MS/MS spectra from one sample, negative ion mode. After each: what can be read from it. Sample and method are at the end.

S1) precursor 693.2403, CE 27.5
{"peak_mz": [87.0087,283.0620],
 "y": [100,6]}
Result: The ion is C33H41O16-.
Peak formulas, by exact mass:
  87.0087 C3H3O3-
  283.0620 C16H11O5-

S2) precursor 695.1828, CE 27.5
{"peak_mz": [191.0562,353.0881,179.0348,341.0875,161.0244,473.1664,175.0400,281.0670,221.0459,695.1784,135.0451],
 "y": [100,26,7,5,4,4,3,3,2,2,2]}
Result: Ion C31H35O18-, likely [M-H]- of C31H36O18; structure open.
Peak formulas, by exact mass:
  179.0348 C9H7O4-
  191.0562 C7H11O6-
  341.0875 C15H17O9-
  353.0881 C16H17O9-
  695.1784 C31H35O18- (precursor)

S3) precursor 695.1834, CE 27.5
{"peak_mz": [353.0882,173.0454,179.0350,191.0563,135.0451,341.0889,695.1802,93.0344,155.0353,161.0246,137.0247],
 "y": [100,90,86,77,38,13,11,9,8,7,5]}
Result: Ion C31H35O18-, likely [M-H]- of C31H36O18; structure open.
Peak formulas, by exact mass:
  93.0344 C6H5O-
  135.0451 C8H7O2-
  137.0247 C7H5O3-
  155.0353 C7H7O4-
  161.0246 C9H5O3-
  173.0454 C7H9O5-
  179.0350 C9H7O4-
  191.0563 C7H11O6-
  341.0889 C15H17O9-
  353.0882 C16H17O9-
  695.1802 C31H35O18- (precursor)

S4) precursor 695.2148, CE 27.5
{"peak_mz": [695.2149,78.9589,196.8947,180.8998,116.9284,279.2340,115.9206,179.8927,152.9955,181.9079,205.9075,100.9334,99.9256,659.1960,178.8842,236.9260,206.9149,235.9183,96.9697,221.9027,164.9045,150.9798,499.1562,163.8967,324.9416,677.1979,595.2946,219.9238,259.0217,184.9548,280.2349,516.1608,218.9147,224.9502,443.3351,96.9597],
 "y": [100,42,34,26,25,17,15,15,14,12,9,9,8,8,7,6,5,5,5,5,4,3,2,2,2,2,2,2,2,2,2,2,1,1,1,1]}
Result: No confident match or formula.

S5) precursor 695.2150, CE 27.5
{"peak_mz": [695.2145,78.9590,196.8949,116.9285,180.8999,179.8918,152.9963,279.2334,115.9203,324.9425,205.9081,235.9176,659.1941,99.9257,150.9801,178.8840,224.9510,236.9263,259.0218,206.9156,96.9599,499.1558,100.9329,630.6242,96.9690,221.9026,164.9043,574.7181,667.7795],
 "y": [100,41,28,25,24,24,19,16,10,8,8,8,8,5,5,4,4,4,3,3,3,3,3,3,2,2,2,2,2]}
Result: Unknown.

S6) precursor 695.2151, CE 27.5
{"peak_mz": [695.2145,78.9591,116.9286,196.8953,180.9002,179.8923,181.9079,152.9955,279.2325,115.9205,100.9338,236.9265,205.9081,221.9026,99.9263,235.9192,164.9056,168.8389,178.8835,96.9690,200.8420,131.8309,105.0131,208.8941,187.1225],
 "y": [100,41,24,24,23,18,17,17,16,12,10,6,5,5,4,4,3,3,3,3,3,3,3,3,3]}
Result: Unknown.

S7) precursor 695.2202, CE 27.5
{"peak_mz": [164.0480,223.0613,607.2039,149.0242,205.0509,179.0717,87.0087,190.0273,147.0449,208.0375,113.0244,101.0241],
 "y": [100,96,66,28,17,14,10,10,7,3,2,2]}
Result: The ion is C32H39O17-.
Peak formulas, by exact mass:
  87.0087 C3H3O3-
  147.0449 C9H7O2-
  149.0242 C8H5O3-
  164.0480 C9H8O3-•
  179.0717 C10H11O3-
  205.0509 C11H9O4-
  223.0613 C11H11O5-
  607.2039 C29H35O14- loss of C3H4O3

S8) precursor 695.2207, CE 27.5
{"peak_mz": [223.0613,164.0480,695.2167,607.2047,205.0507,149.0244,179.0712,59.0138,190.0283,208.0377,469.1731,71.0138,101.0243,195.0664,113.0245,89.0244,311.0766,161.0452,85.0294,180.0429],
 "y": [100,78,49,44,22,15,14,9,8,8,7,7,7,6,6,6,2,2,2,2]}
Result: The ion is C32H39O17-.
Peak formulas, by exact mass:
  59.0138 C2H3O2-
  71.0138 C3H3O2-
  89.0244 C3H5O3-
  101.0243 C4H5O3-
  113.0245 C5H5O3-
  149.0244 C8H5O3-
  164.0480 C9H8O3-•
  179.0712 C10H11O3-
  195.0664 C10H11O4-
  205.0507 C11H9O4-
  223.0613 C11H11O5-
  469.1731 C22H29O11-
  607.2047 C29H35O14- loss of C3H4O3
  695.2167 C32H39O17- (precursor)

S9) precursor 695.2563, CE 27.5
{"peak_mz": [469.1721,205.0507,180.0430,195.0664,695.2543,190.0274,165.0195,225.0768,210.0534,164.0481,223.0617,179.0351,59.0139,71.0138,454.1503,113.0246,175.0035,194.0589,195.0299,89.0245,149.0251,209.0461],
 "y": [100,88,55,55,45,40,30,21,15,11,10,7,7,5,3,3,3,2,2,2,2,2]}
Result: The ion is C33H43O16-.
Peak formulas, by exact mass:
  59.0139 C2H3O2-
  71.0138 C3H3O2-
  164.0481 C9H8O3-•
  165.0195 C8H5O4-
  179.0351 C9H7O4-
  180.0430 C9H8O4-•
  190.0274 C10H6O4-•
  195.0664 C10H11O4-
  205.0507 C11H9O4-
  210.0534 C10H10O5-•
  223.0617 C11H11O5-
  225.0768 C11H13O5-
  469.1721 C22H29O11-
  695.2543 C33H43O16- (precursor)

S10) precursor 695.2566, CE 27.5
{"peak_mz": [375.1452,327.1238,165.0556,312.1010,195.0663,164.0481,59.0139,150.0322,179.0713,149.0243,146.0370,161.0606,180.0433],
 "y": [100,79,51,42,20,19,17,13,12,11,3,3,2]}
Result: The ion is C33H43O16-. Likely class: Lignan glycosides.
Peak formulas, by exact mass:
  59.0139 C2H3O2-
  149.0243 C8H5O3-
  150.0322 C8H6O3-•
  164.0481 C9H8O3-•
  165.0556 C9H9O3-
  179.0713 C10H11O3-
  195.0663 C10H11O4-
  312.1010 C18H16O5-•
  327.1238 C19H19O5-
  375.1452 C20H23O7-

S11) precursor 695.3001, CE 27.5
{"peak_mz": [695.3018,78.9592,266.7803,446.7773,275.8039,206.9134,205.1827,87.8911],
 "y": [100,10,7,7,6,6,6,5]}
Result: Unknown.

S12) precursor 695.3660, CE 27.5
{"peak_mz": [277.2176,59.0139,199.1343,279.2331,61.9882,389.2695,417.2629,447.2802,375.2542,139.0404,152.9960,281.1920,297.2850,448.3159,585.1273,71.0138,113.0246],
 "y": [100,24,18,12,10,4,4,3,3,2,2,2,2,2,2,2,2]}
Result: No annotation.

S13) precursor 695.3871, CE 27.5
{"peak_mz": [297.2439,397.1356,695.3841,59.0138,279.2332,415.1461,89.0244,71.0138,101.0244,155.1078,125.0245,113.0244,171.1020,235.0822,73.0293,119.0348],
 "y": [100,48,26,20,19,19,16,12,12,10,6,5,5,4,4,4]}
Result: The ion is C33H59O15-.
Peak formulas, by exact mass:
  59.0138 C2H3O2-
  71.0138 C3H3O2-
  89.0244 C3H5O3-
  101.0244 C4H5O3-
  113.0244 C5H5O3-
  125.0245 C6H5O3-
  155.1078 C9H15O2-
  171.1020 C9H15O3-
  235.0822 C9H15O7-
  279.2332 C18H31O2-
  297.2439 C18H33O3-
  397.1356 C15H25O12-
  415.1461 C15H27O13-
  695.3841 C33H59O15- (precursor)

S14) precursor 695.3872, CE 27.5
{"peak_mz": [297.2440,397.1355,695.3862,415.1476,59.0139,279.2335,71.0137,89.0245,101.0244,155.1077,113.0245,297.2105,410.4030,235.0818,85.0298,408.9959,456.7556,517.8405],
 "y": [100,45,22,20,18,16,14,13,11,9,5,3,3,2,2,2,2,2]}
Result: The ion is C33H59O15-.
Peak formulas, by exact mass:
  59.0139 C2H3O2-
  71.0137 C3H3O2-
  89.0245 C3H5O3-
  101.0244 C4H5O3-
  113.0245 C5H5O3-
  155.1077 C9H15O2-
  279.2335 C18H31O2-
  297.2440 C18H33O3-
  397.1355 C15H25O12-
  415.1476 C15H27O13-
  695.3862 C33H59O15- (precursor)

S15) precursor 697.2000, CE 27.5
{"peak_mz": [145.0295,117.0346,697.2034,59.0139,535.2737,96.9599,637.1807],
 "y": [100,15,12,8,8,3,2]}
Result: Ion C31H37O18-, likely [M-H]- of C31H38O18; structure open. Likely class: Carboxylic acids and derivatives.
Peak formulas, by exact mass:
  59.0139 C2H3O2-
  117.0346 C8H5O-
  145.0295 C9H5O2-
  697.2034 C31H37O18- (precursor)
Structure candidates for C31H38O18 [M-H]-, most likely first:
  0.08 CC(=O)OCC1OC(OC2(COC(C)=O)OC(COC(C)=O)C(O)C2OC(=O)C=Cc2ccc(O)cc2)C(OC(C)=O)C(OC(C)=O)C1O
  0.05 CC(=O)OCC1OC(OC2(COC(C)=O)OC(COC(C)=O)C(OC(C)=O)C2OC(=O)C=Cc2ccc(O)cc2)C(OC(C)=O)C(O)C1O
  0.87 not listed

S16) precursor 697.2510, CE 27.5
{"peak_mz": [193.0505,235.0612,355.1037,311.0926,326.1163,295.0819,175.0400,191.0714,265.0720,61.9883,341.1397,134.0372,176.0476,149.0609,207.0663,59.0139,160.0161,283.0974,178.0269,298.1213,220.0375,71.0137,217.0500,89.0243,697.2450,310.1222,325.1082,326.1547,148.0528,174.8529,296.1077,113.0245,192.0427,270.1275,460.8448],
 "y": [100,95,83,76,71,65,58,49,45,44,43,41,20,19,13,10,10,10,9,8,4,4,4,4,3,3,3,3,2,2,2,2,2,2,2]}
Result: The ion is C36H41O14-.
Peak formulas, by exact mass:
  59.0139 C2H3O2-
  71.0137 C3H3O2-
  134.0372 C8H6O2-•
  149.0609 C9H9O2-
  175.0400 C10H7O3-
  176.0476 C10H8O3-•
  191.0714 C11H11O3-
  193.0505 C10H9O4-
  207.0663 C11H11O4-
  217.0500 C12H9O4-
  235.0612 C12H11O5-
  265.0720 C13H13O6-
  283.0974 C17H15O4-
  295.0819 C14H15O7-
  311.0926 C18H15O5-
  326.1163 C19H18O5-•
  341.1397 C20H21O5-
  355.1037 C16H19O9-
  697.2450 C36H41O14- (precursor)

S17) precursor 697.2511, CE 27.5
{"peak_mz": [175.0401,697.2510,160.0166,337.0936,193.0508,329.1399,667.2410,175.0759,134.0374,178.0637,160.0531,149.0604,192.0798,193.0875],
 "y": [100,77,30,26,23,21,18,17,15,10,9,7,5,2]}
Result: Ion C36H41O14-, likely [M-H]- of C36H42O14; structure open. Likely class: Lignan glycosides.
Peak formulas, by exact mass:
  134.0374 C8H6O2-•
  149.0604 C9H9O2-
  175.0401 C10H7O3-
  175.0759 C11H11O2-
  178.0637 C10H10O3-•
  193.0508 C10H9O4-
  329.1399 C19H21O5-
  337.0936 C16H17O8-
  667.2410 C35H39O13- loss of CH2O
  697.2510 C36H41O14- (precursor)

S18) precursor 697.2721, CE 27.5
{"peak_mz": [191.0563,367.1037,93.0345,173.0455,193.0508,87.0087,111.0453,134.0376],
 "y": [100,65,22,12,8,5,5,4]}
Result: Tentative composition C33H45O16-.
Peak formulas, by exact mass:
  87.0087 C3H3O3-
  93.0345 C6H5O-
  111.0453 C6H7O2-
  173.0455 C7H9O5-
  191.0563 C7H11O6-
  193.0508 C10H9O4-
  367.1037 C17H19O9-

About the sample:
Species named by the depositors: Coptis chinensis
Instrument: Q Exactive
Study: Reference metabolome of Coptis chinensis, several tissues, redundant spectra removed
